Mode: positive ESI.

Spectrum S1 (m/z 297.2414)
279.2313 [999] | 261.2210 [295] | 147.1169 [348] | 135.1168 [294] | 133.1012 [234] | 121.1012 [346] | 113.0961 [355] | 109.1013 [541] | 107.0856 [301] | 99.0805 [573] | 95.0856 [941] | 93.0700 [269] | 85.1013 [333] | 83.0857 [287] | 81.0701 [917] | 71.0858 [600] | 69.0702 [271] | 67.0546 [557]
Ion formula C18H33O3+; adduct and structure open. Eluted at 4.8 min.
Assigned peaks: 279.2313 = C18H31O2+ loss of H2O | 261.2210 = C18H29O+ loss of 2 H2O | 147.1169 = C11H15+ | 113.0961 = C7H13O+ | 109.1013 = C8H13+ | 107.0856 = C8H11+ | 99.0805 = C6H11O+ | 95.0856 = C7H11+ | 93.0700 = C7H9+ | 85.1013 = C6H13+ | 83.0857 = C6H11+ | 81.0701 = C6H9+ | 71.0858 = C5H11+ | 69.0702 = C5H9+ | 67.0546 = C5H7+

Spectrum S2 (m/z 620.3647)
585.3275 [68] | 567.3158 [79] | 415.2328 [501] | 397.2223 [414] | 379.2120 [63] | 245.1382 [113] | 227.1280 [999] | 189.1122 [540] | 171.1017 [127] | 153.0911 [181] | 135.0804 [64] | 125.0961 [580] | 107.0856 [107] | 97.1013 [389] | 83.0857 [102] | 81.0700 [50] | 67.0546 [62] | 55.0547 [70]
Tentative composition C30H54NO12+. Eluted at 4.8 min.
Assigned peaks: 585.3275 = C30H49O11+ loss of H2O + NH3 | 567.3158 = C30H47O10+ loss of 2 H2O + NH3 | 415.2328 = C21H35O8+ | 397.2223 = C21H33O7+ | 245.1382 = C12H21O5+ | 227.1280 = C12H19O4+ | 189.1122 = C9H17O4+ | 171.1017 = C9H15O3+ | 153.0911 = C9H13O2+ | 135.0804 = C9H11O+ | 125.0961 = C8H13O+ | 107.0856 = C8H11+ | 97.1013 = C7H13+ | 83.0857 = C6H11+ | 81.0700 = C6H9+ | 67.0546 = C5H7+ | 55.0547 = C4H7+

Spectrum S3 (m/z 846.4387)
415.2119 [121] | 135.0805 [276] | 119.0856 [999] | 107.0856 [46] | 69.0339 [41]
No annotation. Eluted at 4.9 min.

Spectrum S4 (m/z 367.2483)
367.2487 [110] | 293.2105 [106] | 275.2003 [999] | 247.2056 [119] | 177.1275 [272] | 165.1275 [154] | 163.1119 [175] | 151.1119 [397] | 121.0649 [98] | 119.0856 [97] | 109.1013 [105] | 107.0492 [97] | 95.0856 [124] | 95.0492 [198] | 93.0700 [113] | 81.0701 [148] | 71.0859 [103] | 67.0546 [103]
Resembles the [M+H-H2O]+ spectrum of FA 18:2;O3 (m/z 311.2217); the precursor differs by +C3H4O. Ion formula C21H35O5+. The link is tentative. Eluted at 4.9 min.
Assigned peaks: 367.2487 = C21H35O5+ (precursor) | 293.2105 = C18H29O3+ loss of C3H6O2 | 275.2003 = C18H27O2+ loss of C3H8O3 | 177.1275 = C12H17O+ | 165.1275 = C11H17O+ | 163.1119 = C11H15O+ | 151.1119 = C10H15O+ | 119.0856 = C9H11+ | 109.1013 = C8H13+ | 95.0856 = C7H11+ | 95.0492 = C6H7O+ | 93.0700 = C7H9+ | 81.0701 = C6H9+ | 67.0546 = C5H7+

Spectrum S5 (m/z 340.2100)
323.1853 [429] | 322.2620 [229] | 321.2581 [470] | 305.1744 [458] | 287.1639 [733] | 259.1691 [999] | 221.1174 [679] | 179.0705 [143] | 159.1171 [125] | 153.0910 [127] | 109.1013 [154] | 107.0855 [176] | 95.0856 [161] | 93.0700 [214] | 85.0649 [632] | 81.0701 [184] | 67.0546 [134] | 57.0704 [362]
Ion C18H30NO5+, likely [M+NH4]+ of C18H26O5; structure open. Eluted at 4.9 min.
Assigned peaks: 323.1853 = C18H27O5+ loss of NH3 | 305.1744 = C18H25O4+ loss of H2O + NH3 | 287.1639 = C18H23O3+ loss of 2 H2O + NH3 | 259.1691 = C17H23O2+ loss of CH7NO3 | 221.1174 = C13H17O3+ | 179.0705 = C10H11O3+ | 159.1171 = C12H15+ | 153.0910 = C9H13O2+ | 109.1013 = C8H13+ | 107.0855 = C8H11+ | 95.0856 = C7H11+ | 93.0700 = C7H9+ | 85.0649 = C5H9O+ | 81.0701 = C6H9+ | 67.0546 = C5H7+ | 57.0704 = C4H9+

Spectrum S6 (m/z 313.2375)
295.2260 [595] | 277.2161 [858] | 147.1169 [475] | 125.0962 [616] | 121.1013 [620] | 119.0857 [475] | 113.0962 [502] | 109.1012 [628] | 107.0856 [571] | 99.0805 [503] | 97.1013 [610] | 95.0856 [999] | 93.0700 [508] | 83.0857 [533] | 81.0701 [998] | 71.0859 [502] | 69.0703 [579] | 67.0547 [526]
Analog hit: FA 18:2;O3 | [M+H-H2O]+ | delta +2.0157 | +H2. Ion formula C18H33O4+. Most simply two more hydrogens (a reduced form), position undetermined. The link is tentative. Eluted at 4.9 min.
Assigned peaks: 295.2260 = C18H31O3+ loss of H2O | 277.2161 = C18H29O2+ loss of 2 H2O | 147.1169 = C11H15+ | 125.0962 = C8H13O+ | 119.0857 = C9H11+ | 113.0962 = C7H13O+ | 109.1012 = C8H13+ | 107.0856 = C8H11+ | 99.0805 = C6H11O+ | 97.1013 = C7H13+ | 95.0856 = C7H11+ | 93.0700 = C7H9+ | 83.0857 = C6H11+ | 81.0701 = C6H9+ | 71.0859 = C5H11+ | 69.0703 = C5H9+ | 67.0547 = C5H7+

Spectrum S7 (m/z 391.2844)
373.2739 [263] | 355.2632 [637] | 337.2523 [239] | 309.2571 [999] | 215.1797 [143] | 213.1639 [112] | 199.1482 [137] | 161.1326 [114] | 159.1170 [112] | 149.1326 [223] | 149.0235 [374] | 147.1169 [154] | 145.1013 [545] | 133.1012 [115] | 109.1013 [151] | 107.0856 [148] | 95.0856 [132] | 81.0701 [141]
[M+H]+ of 12-Ketolithocholic acid (C24H38O4); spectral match. CC(CCC(=O)O)C1CCC2C3CCC4CC(O)CCC4(C)C3CC(=O)C12C No standard was run, so an isomer is possible. Eluted at 4.9 min.
Assigned peaks: 373.2739 = C24H37O3+ loss of H2O | 355.2632 = C24H35O2+ loss of 2 H2O | 337.2523 = C24H33O+ loss of 3 H2O | 309.2571 = C23H33+ loss of CH6O4 | 215.1797 = C16H23+ | 213.1639 = C16H21+ | 199.1482 = C15H19+ | 161.1326 = C12H17+ | 159.1170 = C12H15+ | 149.1326 = C11H17+ | 147.1169 = C11H15+ | 145.1013 = C11H13+ | 109.1013 = C8H13+ | 107.0856 = C8H11+ | 95.0856 = C7H11+ | 81.0701 = C6H9+

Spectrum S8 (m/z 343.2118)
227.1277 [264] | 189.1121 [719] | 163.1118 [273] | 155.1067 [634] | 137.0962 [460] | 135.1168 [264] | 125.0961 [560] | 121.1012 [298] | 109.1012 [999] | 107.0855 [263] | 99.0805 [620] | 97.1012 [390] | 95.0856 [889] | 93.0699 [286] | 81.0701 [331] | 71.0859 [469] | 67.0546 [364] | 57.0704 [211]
Ion formula C18H31O6+; adduct and structure open. Eluted at 4.9 min.
Assigned peaks: 227.1277 = C12H19O4+ | 189.1121 = C9H17O4+ | 163.1118 = C11H15O+ | 155.1067 = C9H15O2+ | 137.0962 = C9H13O+ | 125.0961 = C8H13O+ | 109.1012 = C8H13+ | 107.0855 = C8H11+ | 99.0805 = C6H11O+ | 97.1012 = C7H13+ | 95.0856 = C7H11+ | 93.0699 = C7H9+ | 81.0701 = C6H9+ | 71.0859 = C5H11+ | 67.0546 = C5H7+ | 57.0704 = C4H9+

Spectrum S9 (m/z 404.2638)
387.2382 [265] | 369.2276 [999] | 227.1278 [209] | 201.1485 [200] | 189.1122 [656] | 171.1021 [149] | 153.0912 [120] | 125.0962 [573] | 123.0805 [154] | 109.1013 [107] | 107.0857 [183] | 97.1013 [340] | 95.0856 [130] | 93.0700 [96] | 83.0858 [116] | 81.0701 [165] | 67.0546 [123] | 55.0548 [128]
Ion C20H38NO7+, likely [M+NH4]+ of C20H34O7; structure open. Eluted at 4.9 min.
Assigned peaks: 387.2382 = C20H35O7+ loss of NH3 | 369.2276 = C20H33O6+ loss of H2O + NH3 | 227.1278 = C12H19O4+ | 201.1485 = C11H21O3+ | 189.1122 = C9H17O4+ | 171.1021 = C9H15O3+ | 153.0912 = C9H13O2+ | 125.0962 = C8H13O+ | 123.0805 = C8H11O+ | 109.1013 = C8H13+ | 107.0857 = C8H11+ | 97.1013 = C7H13+ | 95.0856 = C7H11+ | 93.0700 = C7H9+ | 83.0858 = C6H11+ | 81.0701 = C6H9+ | 67.0546 = C5H7+ | 55.0548 = C4H7+

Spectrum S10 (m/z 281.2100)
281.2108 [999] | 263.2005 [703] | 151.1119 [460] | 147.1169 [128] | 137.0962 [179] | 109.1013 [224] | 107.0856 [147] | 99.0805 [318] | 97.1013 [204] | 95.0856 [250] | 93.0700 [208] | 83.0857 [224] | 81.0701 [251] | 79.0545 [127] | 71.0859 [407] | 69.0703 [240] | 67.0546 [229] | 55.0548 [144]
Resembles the [M+H]+ spectrum of FA 18:3;O (m/z 295.2268); the precursor differs by -CH2. So [M+H]+ of C17H28O3. Probably one CH2 fewer (demethylated form or lower homolog); the site is not known. The link is tentative. Eluted at 4.9 min.
Assigned peaks: 281.2108 = C17H29O3+ (precursor) | 263.2005 = C17H27O2+ loss of H2O | 151.1119 = C10H15O+ | 147.1169 = C11H15+ | 137.0962 = C9H13O+ | 109.1013 = C8H13+ | 107.0856 = C8H11+ | 99.0805 = C6H11O+ | 97.1013 = C7H13+ | 95.0856 = C7H11+ | 93.0700 = C7H9+ | 83.0857 = C6H11+ | 81.0701 = C6H9+ | 79.0545 = C6H7+ | 71.0859 = C5H11+ | 69.0703 = C5H9+ | 67.0546 = C5H7+ | 55.0548 = C4H7+

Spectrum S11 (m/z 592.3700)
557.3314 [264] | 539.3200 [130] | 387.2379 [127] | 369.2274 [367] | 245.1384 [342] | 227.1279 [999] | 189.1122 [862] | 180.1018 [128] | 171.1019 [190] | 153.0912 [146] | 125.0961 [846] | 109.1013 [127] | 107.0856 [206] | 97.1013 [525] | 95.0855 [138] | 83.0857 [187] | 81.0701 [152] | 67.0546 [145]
Ion C29H54NO11+, likely [M+NH4]+ of C29H50O11; structure open. Eluted at 4.9 min.
Assigned peaks: 557.3314 = C29H49O10+ loss of H2O + NH3 | 539.3200 = C29H47O9+ loss of 2 H2O + NH3 | 387.2379 = C20H35O7+ | 369.2274 = C20H33O6+ | 245.1384 = C12H21O5+ | 227.1279 = C12H19O4+ | 189.1122 = C9H17O4+ | 180.1018 = C10H14NO2+ | 171.1019 = C9H15O3+ | 153.0912 = C9H13O2+ | 125.0961 = C8H13O+ | 109.1013 = C8H13+ | 107.0856 = C8H11+ | 97.1013 = C7H13+ | 95.0855 = C7H11+ | 83.0857 = C6H11+ | 81.0701 = C6H9+ | 67.0546 = C5H7+

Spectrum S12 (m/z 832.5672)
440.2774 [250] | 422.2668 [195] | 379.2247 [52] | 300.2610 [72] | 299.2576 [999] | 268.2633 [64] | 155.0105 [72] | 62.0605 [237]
Unknown. Eluted at 4.9 min.

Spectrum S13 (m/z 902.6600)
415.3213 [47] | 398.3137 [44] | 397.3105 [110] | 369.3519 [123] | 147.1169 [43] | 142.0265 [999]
Unknown. Eluted at 5.0 min.

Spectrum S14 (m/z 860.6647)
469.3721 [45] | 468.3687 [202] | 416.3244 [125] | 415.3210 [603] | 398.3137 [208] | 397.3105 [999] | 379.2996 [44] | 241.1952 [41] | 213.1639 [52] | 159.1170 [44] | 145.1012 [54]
Not annotated. Eluted at 5.0 min.

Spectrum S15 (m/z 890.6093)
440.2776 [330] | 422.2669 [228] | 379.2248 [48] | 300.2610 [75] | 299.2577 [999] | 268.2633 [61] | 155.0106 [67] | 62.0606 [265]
Not annotated. Eluted at 5.0 min.

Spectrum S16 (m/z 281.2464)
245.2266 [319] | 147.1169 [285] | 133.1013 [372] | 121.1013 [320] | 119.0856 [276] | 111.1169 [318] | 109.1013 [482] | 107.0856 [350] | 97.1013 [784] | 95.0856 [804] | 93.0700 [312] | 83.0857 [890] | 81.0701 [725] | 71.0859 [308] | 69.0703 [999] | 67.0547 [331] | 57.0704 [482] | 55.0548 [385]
Ion formula C18H33O2+; adduct and structure open. Eluted at 5.0 min.
Assigned peaks: 245.2266 = C18H29+ loss of 2 H2O | 147.1169 = C11H15+ | 119.0856 = C9H11+ | 111.1169 = C8H15+ | 109.1013 = C8H13+ | 107.0856 = C8H11+ | 97.1013 = C7H13+ | 95.0856 = C7H11+ | 93.0700 = C7H9+ | 83.0857 = C6H11+ | 81.0701 = C6H9+ | 71.0859 = C5H11+ | 69.0703 = C5H9+ | 67.0547 = C5H7+ | 57.0704 = C4H9+ | 55.0548 = C4H7+

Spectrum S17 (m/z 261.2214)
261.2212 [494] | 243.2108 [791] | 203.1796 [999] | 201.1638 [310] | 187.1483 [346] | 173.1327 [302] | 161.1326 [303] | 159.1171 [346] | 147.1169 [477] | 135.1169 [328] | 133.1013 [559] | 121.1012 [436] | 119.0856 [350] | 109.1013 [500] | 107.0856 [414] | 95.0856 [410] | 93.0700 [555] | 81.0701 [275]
Ion formula C18H29O+; adduct and structure open. Eluted at 5.0 min.
Assigned peaks: 261.2212 = C18H29O+ (precursor) | 243.2108 = C18H27+ loss of H2O | 203.1796 = C15H23+ loss of C3H6O | 201.1638 = C15H21+ loss of C3H8O | 187.1483 = C14H19+ loss of C4H10O | 173.1327 = C13H17+ loss of C5H12O | 161.1326 = C12H17+ | 159.1171 = C12H15+ | 147.1169 = C11H15+ | 119.0856 = C9H11+ | 109.1013 = C8H13+ | 107.0856 = C8H11+ | 95.0856 = C7H11+ | 93.0700 = C7H9+ | 81.0701 = C6H9+

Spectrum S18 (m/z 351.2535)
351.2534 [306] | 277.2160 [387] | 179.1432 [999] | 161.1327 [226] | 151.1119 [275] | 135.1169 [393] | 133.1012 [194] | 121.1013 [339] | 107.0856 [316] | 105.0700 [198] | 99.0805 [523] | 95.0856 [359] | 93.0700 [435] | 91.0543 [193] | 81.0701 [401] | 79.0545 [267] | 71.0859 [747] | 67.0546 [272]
Ion formula C21H35O4+; adduct and structure open. Eluted at 5.1 min.
Assigned peaks: 351.2534 = C21H35O4+ (precursor) | 277.2160 = C18H29O2+ loss of C3H6O2 | 179.1432 = C12H19O+ | 161.1327 = C12H17+ | 151.1119 = C10H15O+ | 107.0856 = C8H11+ | 105.0700 = C8H9+ | 99.0805 = C6H11O+ | 95.0856 = C7H11+ | 93.0700 = C7H9+ | 91.0543 = C7H7+ | 81.0701 = C6H9+ | 79.0545 = C6H7+ | 71.0859 = C5H11+ | 67.0546 = C5H7+

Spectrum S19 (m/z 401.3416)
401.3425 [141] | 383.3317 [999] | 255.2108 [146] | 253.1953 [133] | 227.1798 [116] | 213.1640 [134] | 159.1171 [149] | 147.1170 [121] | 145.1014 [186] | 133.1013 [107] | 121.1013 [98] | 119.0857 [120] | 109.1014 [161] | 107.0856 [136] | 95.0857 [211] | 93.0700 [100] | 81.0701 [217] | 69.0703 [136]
Ion formula C27H45O2+; adduct and structure open. Eluted at 5.1 min.
Assigned peaks: 401.3425 = C27H45O2+ (precursor) | 383.3317 = C27H43O+ loss of H2O | 255.2108 = C19H27+ | 227.1798 = C17H23+ | 213.1640 = C16H21+ | 159.1171 = C12H15+ | 147.1170 = C11H15+ | 145.1014 = C11H13+ | 119.0857 = C9H11+ | 109.1014 = C8H13+ | 107.0856 = C8H11+ | 95.0857 = C7H11+ | 93.0700 = C7H9+ | 81.0701 = C6H9+ | 69.0703 = C5H9+

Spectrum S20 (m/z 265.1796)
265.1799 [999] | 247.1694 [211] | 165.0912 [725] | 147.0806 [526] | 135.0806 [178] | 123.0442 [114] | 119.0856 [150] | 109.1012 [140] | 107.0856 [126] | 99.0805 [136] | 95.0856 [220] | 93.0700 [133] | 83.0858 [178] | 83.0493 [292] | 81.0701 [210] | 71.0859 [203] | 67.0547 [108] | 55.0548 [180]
Ion formula C16H25O3+; adduct and structure open. Eluted at 5.1 min.
Assigned peaks: 265.1799 = C16H25O3+ (precursor) | 247.1694 = C16H23O2+ loss of H2O | 165.0912 = C10H13O2+ | 147.0806 = C10H11O+ | 135.0806 = C9H11O+ | 123.0442 = C7H7O2+ | 119.0856 = C9H11+ | 109.1012 = C8H13+ | 107.0856 = C8H11+ | 99.0805 = C6H11O+ | 95.0856 = C7H11+ | 93.0700 = C7H9+ | 83.0858 = C6H11+ | 83.0493 = C5H7O+ | 81.0701 = C6H9+ | 71.0859 = C5H11+ | 67.0547 = C5H7+ | 55.0548 = C4H7+

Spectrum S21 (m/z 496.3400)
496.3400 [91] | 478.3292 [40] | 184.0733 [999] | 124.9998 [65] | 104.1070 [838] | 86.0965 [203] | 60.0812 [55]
lysophosphatidylcholine; LPC 16:0; C24H50NO7P; [M+H]+. The spectrum gives chain length, not branching or attachment site. Eluted at 5.1 min.
Assigned peaks: 496.3400 = C24H51NO7P+ (precursor) | 478.3292 = C24H49NO6P+ loss of H2O | 184.0733 = C5H15NO4P+ | 124.9998 = C2H6O4P+ | 104.1070 = C5H14NO+ | 86.0965 = C5H12N+ | 60.0812 = C3H10N+

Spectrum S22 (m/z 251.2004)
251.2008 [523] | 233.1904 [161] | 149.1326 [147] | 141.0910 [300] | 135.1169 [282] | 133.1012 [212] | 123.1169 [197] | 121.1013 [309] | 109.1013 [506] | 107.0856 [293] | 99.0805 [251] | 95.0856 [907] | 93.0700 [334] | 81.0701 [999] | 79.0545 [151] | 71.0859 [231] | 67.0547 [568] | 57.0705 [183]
Ion formula C16H27O2+; adduct and structure open. Eluted at 5.1 min.
Assigned peaks: 251.2008 = C16H27O2+ (precursor) | 233.1904 = C16H25O+ loss of H2O | 149.1326 = C11H17+ | 141.0910 = C8H13O2+ | 123.1169 = C9H15+ | 109.1013 = C8H13+ | 107.0856 = C8H11+ | 99.0805 = C6H11O+ | 95.0856 = C7H11+ | 93.0700 = C7H9+ | 81.0701 = C6H9+ | 79.0545 = C6H7+ | 71.0859 = C5H11+ | 67.0547 = C5H7+ | 57.0705 = C4H9+

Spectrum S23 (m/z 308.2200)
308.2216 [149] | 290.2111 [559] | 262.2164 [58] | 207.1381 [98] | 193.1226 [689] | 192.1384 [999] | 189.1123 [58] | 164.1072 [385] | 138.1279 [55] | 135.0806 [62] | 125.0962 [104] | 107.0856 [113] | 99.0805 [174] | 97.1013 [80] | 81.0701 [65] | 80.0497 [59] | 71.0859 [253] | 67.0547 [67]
Ion formula C18H30NO3+; adduct and structure open. Eluted at 5.1 min.
Assigned peaks: 308.2216 = C18H30NO3+ (precursor) | 290.2111 = C18H28NO2+ loss of H2O | 262.2164 = C17H28NO+ loss of CH2O2 | 207.1381 = C13H19O2+ | 193.1226 = C12H17O2+ | 192.1384 = C12H18NO+ | 164.1072 = C10H14NO+ | 138.1279 = C9H16N+ | 135.0806 = C9H11O+ | 125.0962 = C8H13O+ | 107.0856 = C8H11+ | 99.0805 = C6H11O+ | 97.1013 = C7H13+ | 81.0701 = C6H9+ | 80.0497 = C5H6N+ | 71.0859 = C5H11+ | 67.0547 = C5H7+

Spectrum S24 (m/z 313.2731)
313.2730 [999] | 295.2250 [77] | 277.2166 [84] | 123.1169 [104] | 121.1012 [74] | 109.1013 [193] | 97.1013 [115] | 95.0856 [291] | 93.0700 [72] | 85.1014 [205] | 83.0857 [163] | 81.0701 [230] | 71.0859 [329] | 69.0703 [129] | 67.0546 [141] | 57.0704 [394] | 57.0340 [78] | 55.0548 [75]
Ion formula C19H37O3+; adduct and structure open. Likely class: Glycerolipids. Eluted at 5.1 min.
Assigned peaks: 313.2730 = C19H37O3+ (precursor) | 123.1169 = C9H15+ | 109.1013 = C8H13+ | 97.1013 = C7H13+ | 95.0856 = C7H11+ | 93.0700 = C7H9+ | 85.1014 = C6H13+ | 83.0857 = C6H11+ | 81.0701 = C6H9+ | 71.0859 = C5H11+ | 69.0703 = C5H9+ | 67.0546 = C5H7+ | 57.0704 = C4H9+ | 57.0340 = C3H5O+ | 55.0548 = C4H7+

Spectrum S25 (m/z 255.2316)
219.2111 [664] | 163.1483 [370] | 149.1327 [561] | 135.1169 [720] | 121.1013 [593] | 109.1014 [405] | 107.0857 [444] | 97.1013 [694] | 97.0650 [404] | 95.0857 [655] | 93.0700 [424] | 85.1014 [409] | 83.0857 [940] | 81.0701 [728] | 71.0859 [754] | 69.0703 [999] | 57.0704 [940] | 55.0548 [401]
Ion formula C16H31O2+; adduct and structure open. Eluted at 5.1 min.
Assigned peaks: 219.2111 = C16H27+ loss of 2 H2O | 109.1014 = C8H13+ | 107.0857 = C8H11+ | 97.1013 = C7H13+ | 97.0650 = C6H9O+ | 95.0857 = C7H11+ | 93.0700 = C7H9+ | 85.1014 = C6H13+ | 83.0857 = C6H11+ | 81.0701 = C6H9+ | 71.0859 = C5H11+ | 69.0703 = C5H9+ | 57.0704 = C4H9+ | 55.0548 = C4H7+

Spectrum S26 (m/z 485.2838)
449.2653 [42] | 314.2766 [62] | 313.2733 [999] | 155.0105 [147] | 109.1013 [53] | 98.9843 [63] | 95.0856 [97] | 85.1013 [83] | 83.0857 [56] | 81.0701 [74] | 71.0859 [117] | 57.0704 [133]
C22H45O9P, [M+H]+: LPG 16:0 or an isomer (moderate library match). Branching and the place of the chain on the backbone are not determined. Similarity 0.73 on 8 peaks. Eluted at 5.1 min.
Assigned peaks: 449.2653 = C22H42O7P+ loss of 2 H2O | 313.2733 = C19H37O3+ | 155.0105 = C3H8O5P+ | 109.1013 = C8H13+

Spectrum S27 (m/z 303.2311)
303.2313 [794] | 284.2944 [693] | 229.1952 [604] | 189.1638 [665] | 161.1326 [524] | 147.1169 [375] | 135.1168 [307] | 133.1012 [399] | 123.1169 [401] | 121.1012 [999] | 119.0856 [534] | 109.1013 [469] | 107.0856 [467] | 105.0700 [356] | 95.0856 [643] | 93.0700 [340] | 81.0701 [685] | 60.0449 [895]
Ion formula C20H31O2+; adduct and structure open. Eluted at 5.2 min.
Assigned peaks: 303.2313 = C20H31O2+ (precursor) | 229.1952 = C17H25+ loss of C3H6O2 | 189.1638 = C14H21+ | 161.1326 = C12H17+ | 147.1169 = C11H15+ | 123.1169 = C9H15+ | 119.0856 = C9H11+ | 109.1013 = C8H13+ | 107.0856 = C8H11+ | 105.0700 = C8H9+ | 95.0856 = C7H11+ | 93.0700 = C7H9+ | 81.0701 = C6H9+

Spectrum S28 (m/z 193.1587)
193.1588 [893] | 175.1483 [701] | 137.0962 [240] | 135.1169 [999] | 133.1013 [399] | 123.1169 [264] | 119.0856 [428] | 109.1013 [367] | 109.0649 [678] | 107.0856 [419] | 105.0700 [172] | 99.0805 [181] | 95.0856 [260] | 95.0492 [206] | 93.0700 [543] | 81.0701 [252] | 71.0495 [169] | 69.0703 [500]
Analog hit: 12-Hydroxy lauric acid | O=C(O)CCCCCCCCCCCO | [M+H-2H2O]+ | delta +12.0000 | +C. That gives C13H21O+. Treat the relationship as a lead only. Eluted at 5.2 min.
Assigned peaks: 193.1588 = C13H21O+ (precursor) | 175.1483 = C13H19+ loss of H2O | 137.0962 = C9H13O+ loss of C4H8 | 123.1169 = C9H15+ loss of C4H6O | 119.0856 = C9H11+ loss of C4H10O | 109.1013 = C8H13+ loss of C5H8O | 109.0649 = C7H9O+ loss of C6H12 | 107.0856 = C8H11+ loss of C5H10O | 105.0700 = C8H9+ loss of C5H12O | 99.0805 = C6H11O+ loss of C7H10 | 95.0856 = C7H11+ loss of C6H10O | 95.0492 = C6H7O+ loss of C7H14 | 93.0700 = C7H9+ | 81.0701 = C6H9+ | 71.0495 = C4H7O+ | 69.0703 = C5H9+

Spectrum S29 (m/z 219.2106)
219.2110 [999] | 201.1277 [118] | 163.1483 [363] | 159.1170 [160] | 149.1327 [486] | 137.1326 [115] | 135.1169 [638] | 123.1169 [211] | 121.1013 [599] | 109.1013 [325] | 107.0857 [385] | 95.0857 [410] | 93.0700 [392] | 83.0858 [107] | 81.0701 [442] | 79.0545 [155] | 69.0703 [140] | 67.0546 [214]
Ion formula C16H27+; adduct and structure open. Eluted at 5.2 min.
Assigned peaks: 219.2110 = C16H27+ (precursor) | 163.1483 = C12H19+ loss of C4H8 | 149.1327 = C11H17+ loss of C5H10 | 137.1326 = C10H17+ loss of C6H10 | 123.1169 = C9H15+ loss of C7H12 | 109.1013 = C8H13+ | 107.0857 = C8H11+ | 95.0857 = C7H11+ | 93.0700 = C7H9+ | 83.0858 = C6H11+ | 81.0701 = C6H9+ | 79.0545 = C6H7+ | 69.0703 = C5H9+ | 67.0546 = C5H7+

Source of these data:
Species: Homo sapiens
MS platform: Q Exactive
Clinical group: healthy
Extract: ethanol-water (9:1)
Material: feces
Method: C18 positive ESI, Q Exactive
Data set: Amerindians UrbanizationGradient
Repository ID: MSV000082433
